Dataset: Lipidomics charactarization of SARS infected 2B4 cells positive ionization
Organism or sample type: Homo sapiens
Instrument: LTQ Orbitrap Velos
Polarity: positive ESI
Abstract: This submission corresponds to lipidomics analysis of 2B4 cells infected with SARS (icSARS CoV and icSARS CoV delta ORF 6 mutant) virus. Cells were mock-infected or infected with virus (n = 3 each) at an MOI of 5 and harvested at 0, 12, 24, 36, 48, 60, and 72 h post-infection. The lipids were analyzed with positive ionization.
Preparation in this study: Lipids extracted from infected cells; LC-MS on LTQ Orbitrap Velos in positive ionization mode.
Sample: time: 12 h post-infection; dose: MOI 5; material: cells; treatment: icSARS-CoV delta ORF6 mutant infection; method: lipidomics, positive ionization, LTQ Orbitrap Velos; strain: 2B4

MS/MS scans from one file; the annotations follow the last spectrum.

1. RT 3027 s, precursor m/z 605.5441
strong (>30%): 605.5452 [precursor] 95.0848 [C7H11+] 109.1003 [C8H13+] 97.1005 [C7H13+]
medium (5-30%): 121.1002 [C9H13+] 265.2501 [C18H33O+] 123.1159 [C9H15+] 135.1158 [C10H15+] 111.1161 [C8H15+] 149.1316 [C11H17+] 137.1317 [C10H17+] 247.2401 [C18H31+] 93.0690 [C7H9+] 107.0848 [C8H11+]
2. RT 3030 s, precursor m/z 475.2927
strong (>30%): 363.1685 [C20H28O4P+] 307.1065 [C16H20O4P+] 419.2306 [C24H36O4P+ loss of C4H8]
medium (5-30%): 251.0443 [C12H12O4P+]
weak (<5%): 475.2888 [precursor]
3. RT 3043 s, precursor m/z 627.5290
strong (>30%): 341.3022 [C21H41O3+] 515.3605 95.0849 [C7H11+] 119.0847 [C9H11+]
medium (5-30%): 109.1003 [C8H13+] 91.0536 [C7H7+] 133.1001 [C10H13+] 105.0691 [C8H9+] 203.1779 [C15H23+] 93.0692 [C7H9+] 97.1005 [C7H13+] 627.5317 [precursor] 123.1159 [C9H15+] 121.1003 [C9H13+]
4. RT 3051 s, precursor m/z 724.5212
strong (>30%): 361.2707 [C23H37O3+] 364.2579 [C18H39NO4P+] 266.2820 [C18H36N+]
medium (5-30%): 119.0847 [C9H11+] 203.1777 [C15H23+] 129.0537 [C6H9O3+] 133.1000 [C10H13+] 121.1003 [C9H13+] 95.0849 [C7H11+] 93.0693 [C7H9+] 107.0847 [C8H11+] 105.0692 [C8H9+] 269.2239 [C20H29+] 131.0844 [C10H11+]
5. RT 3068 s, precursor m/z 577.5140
strong (>30%): 95.0849 [C7H11+] 109.1004 [C8H13+] 97.1005 [C7H13+] 577.5147 [precursor] 121.1003 [C9H13+] 123.1159 [C9H15+] 135.1157 [C10H15+]
medium (5-30%): 111.1160 [C8H15+] 265.2507 [C18H33O+] 149.1312 [C11H17+] 137.1314 [C10H17+] 107.0848 [C8H11+] 93.0692 [C7H9+] 247.2399 [C18H31+]
6. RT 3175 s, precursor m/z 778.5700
strong (>30%): 387.2861 [C25H39O3+] 184.0720 [C5H15NO4P+]
medium (5-30%): 392.2891 [C20H43NO4P+] 294.3131 [C20H40N+] 185.0756 95.0849 [C7H11+] 119.0847 [C9H11+] 93.0693 [C7H9+] 186.0763 121.1003 [C9H13+] 91.0536 [C7H7+] 133.1002 [C10H13+] 107.0848 [C8H11+] 131.0846 [C10H11+]
7. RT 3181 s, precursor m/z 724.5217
strong (>30%): 266.2819 [C18H36N+] 364.2577 [C18H39NO4P+] 119.0845 [C9H11+] 361.2701 [C23H37O3+] 95.0848 [C7H11+] 91.0535 [C7H7+] 93.0692 [C7H9+] 105.0690 [C8H9+] 133.0999 [C10H13+] 129.0535 [C6H9O3+]
medium (5-30%): 121.1002 [C9H13+] 203.1777 [C15H23+] 107.0847 [C8H11+] 131.0844 [C10H11+]
8. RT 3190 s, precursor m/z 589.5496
strong (>30%): 307.2969 [C21H39O+] 95.0848 [C7H11+] 121.1001 [C9H13+] 135.1156 [C10H15+] 109.1003 [C8H13+]
medium (5-30%): 97.1004 [C7H13+] 93.0692 [C7H9+] 107.0848 [C8H11+] 97.0641 [C6H9O+] 589.5571 [precursor] 123.1157 [C9H15+] 149.1311 [C11H17+] 279.2662 [C19H35O+] 111.1156 [C8H15+]
9. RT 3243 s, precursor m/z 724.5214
strong (>30%): 266.2818 [C18H36N+] 119.0846 [C9H11+] 364.2566 [C18H39NO4P+] 133.1001 [C10H13+] 91.0535 [C7H7+] 129.0535 [C6H9O3+] 95.0849 [C7H11+]
medium (5-30%): 93.0691 [C7H9+] 361.2698 [C23H37O3+] 105.0693 [C8H9+] 121.1000 [C9H13+] 203.1779 [C15H23+] 107.0847 [C8H11+] 131.0846 [C10H11+]
10. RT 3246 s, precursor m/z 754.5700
strong (>30%): 363.2859 [C23H39O3+] 184.0718 [C5H15NO4P+] 392.2887 [C20H43NO4P+]
medium (5-30%): 294.3130 [C20H40N+] 146.9805 571.4641 95.0848 [C7H11+] 391.3171 [C25H43O3+] 362.2733 121.1001 [C9H13+] 164.0069 109.1002 [C8H13+] 549.4806 93.0691 [C7H9+]
11. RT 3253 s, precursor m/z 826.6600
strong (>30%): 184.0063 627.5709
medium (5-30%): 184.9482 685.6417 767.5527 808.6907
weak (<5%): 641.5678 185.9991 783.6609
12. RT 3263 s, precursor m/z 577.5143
strong (>30%): 577.5145 [precursor] 95.0849 [C7H11+] 109.1003 [C8H13+]
medium (5-30%): 97.1005 [C7H13+] 121.1002 [C9H13+] 135.1157 [C10H15+] 123.1159 [C9H15+] 265.2506 [C18H33O+] 149.1312 [C11H17+] 111.1159 [C8H15+] 137.1313 [C10H17+] 239.2352 [C16H31O+] 247.2397 [C18H31+] 107.0847 [C8H11+]

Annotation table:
1 (605.5441): Likely formula C39H74O5 ([M+H-H2O]+, ion C39H73O4+). Class: Glycerolipids. Estimated probability 0.93.
2 (475.2927): Likely formula C28H43O4P ([M+H]+, ion C28H44O4P+). Class: Organic phosphoric acids and derivatives. Estimated probability 0.99.
Possible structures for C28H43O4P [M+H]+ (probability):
- bis(2,4-ditert-butylphenyl) hydrogen phosphate, CC(C)(C)c1ccc(OP(=O)(O)Oc2ccc(C(C)(C)C)cc2C(C)(C)C)c(C(C)(C)C)c1: 0.36
- none of these: 0.64
3 (627.5290): Likely formula C41H72O5 ([M+H-H2O]+, ion C41H71O4+). Class: Glycerolipids.
4 (724.5212): The ion is C41H75NO7P+. Class: Glycerophospholipids.
5 (577.5140): The ion is C37H69O4+. Class: Glycerolipids. Estimated probability 1.00.
6 (778.5700): The ion is C45H81NO7P+. Class: Glycerophospholipids.
7 (724.5217): The ion is C41H75NO7P+. Class: Glycerophospholipids.
8 (589.5496): The ion is C39H73O3+.
9 (724.5214): The ion is C41H75NO7P+. Class: Glycerophospholipids.
10 (754.5700): The ion is C43H81NO7P+. Class: Glycerophospholipids.
11 (826.6600): Not annotated.
12 (577.5143): The ion is C37H69O4+. Class: Glycerolipids.
